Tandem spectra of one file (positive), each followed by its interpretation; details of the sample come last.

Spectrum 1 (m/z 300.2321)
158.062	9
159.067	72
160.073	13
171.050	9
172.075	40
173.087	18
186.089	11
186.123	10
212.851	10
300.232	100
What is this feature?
C20H30NO+; most likely C20H29NO as [M+H]+. No structure assigned. Estimated probability 0.94. RT = 7.1 min.
Annotated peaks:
- 172.075 C11H10NO+ loss of C9H20
- 186.089 C12H12NO+ loss of C8H18
- 300.232 precursor
Candidates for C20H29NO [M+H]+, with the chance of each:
- 2-Undecyl-4(1H)-quinolinone, CCCCCCCCCCCc1cc(=O)c2ccccc2[nH]1 21%
- 1-methyl-2-n-decylquinolin-4(1h)-one, CCCCCCCCCCc1cc(=O)c2ccccc2n1C 4%
- none of these 75%

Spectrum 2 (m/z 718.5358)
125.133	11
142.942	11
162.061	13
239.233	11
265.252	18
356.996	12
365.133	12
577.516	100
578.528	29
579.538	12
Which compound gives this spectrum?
[M+H]+ of PE 34:1, C39H76NO8P (rule-based lipid annotation). Sum composition; the individual chains are not resolved. RT = 7.8 min.
Annotated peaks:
- 125.133 C9H17+
- 265.252 C18H33O+
- 577.516 C37H69O4+ loss of C2H8NO4P
- 578.528 C33H73NO4P+ loss of C6H4O4

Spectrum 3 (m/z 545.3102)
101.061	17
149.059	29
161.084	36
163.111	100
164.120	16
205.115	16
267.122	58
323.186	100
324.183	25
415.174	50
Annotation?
Ion formula C31H45O8+; adduct and structure open. Estimated probability 0.90. RT = 8.6 min.
Annotated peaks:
- 101.061 C5H9O2+
- 149.059 C9H9O2+
- 163.111 C11H15O+
- 267.122 C14H19O5+
- 323.186 C18H27O5+
- 415.174 C23H27O7+ loss of C8H18O
Candidates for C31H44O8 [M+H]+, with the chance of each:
- CC(C)(C)c1cc(CCC(=O)OCC(CO)(CO)COC(=O)CCc2ccc(O)c(C(C)(C)C)c2)ccc1O 21%
- none of these 79%

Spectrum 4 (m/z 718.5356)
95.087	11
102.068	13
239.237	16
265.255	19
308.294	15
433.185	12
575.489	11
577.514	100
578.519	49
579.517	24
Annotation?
PE 34:1, C39H76NO8P, [M+H]+; phosphatidylethanolamine by its class-specific fragments. RT = 8.6 min.
Annotated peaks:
- 239.237 C16H31O+
- 308.294 C20H38NO+
- 577.514 C37H69O4+ loss of C2H8NO4P

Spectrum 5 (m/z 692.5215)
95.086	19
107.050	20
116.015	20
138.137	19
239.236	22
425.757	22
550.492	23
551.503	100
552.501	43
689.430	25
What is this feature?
Fragments are those of a phosphatidylethanolamine. Mass fits PE 32:0, C37H74NO8P, as [M+H]+. RT = 8.6 min.
Annotated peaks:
- 95.086 C7H11+
- 239.236 C16H31O+
- 550.492 C31H69NO4P+ loss of C6H6O4
- 551.503 C35H67O4+ loss of C2H8NO4P

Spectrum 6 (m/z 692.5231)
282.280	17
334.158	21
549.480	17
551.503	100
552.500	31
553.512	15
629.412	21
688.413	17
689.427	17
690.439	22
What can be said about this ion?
Fragments are those of a phosphatidylethanolamine. Mass fits PE 32:0, C37H74NO8P, as [M+H]+. Sum composition; the individual chains are not resolved. RT = 9.0 min.
Annotated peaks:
- 282.280 C18H36NO+
- 551.503 C35H67O4+ loss of C2H8NO4P
- 552.500 C34H66NO4+ loss of C3H9O4P

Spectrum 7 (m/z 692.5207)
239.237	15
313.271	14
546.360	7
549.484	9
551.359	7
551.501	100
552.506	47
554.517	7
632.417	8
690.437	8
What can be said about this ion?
Fragments are those of a phosphatidylethanolamine. Mass fits PE 32:0, C37H74NO8P, as [M+H]+. Sum composition; the individual chains are not resolved. RT = 9.5 min.
Annotated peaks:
- 239.237 C16H31O+
- 313.271 C19H37O3+
- 549.484 C35H65O4+ loss of C2H10NO4P
- 551.501 C35H67O4+ loss of C2H8NO4P

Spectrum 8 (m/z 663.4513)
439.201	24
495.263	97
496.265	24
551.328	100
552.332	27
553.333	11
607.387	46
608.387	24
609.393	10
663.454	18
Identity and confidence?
Level 3: C42H63O4P | [M+H]+ | Tris(2,4-di-tert-butylphenyl)phosphate or isomer | CC(C)(C)c1ccc(OP(=O)(Oc2ccc(C(C)(C)C)cc2C(C)(C)C)Oc2ccc(C(C)(C)C)cc2C(C)(C)C)c(C(C)(C)C)c1. RT = 13.1 min.
Annotated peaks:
- 439.201 C26H32O4P+
- 495.263 C30H40O4P+ loss of C12H24
- 551.328 C34H48O4P+ loss of C8H16
- 607.387 C38H56O4P+ loss of C4H8
- 663.454 precursor

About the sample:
Source: Pseudomonas aeruginosa
Mass spectrometer: maXis
Preparation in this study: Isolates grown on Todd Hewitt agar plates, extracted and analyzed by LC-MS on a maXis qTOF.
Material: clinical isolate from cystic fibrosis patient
Medium: Todd Hewitt agar
Study: CF Strains Todd Hewitt Agar
MassIVE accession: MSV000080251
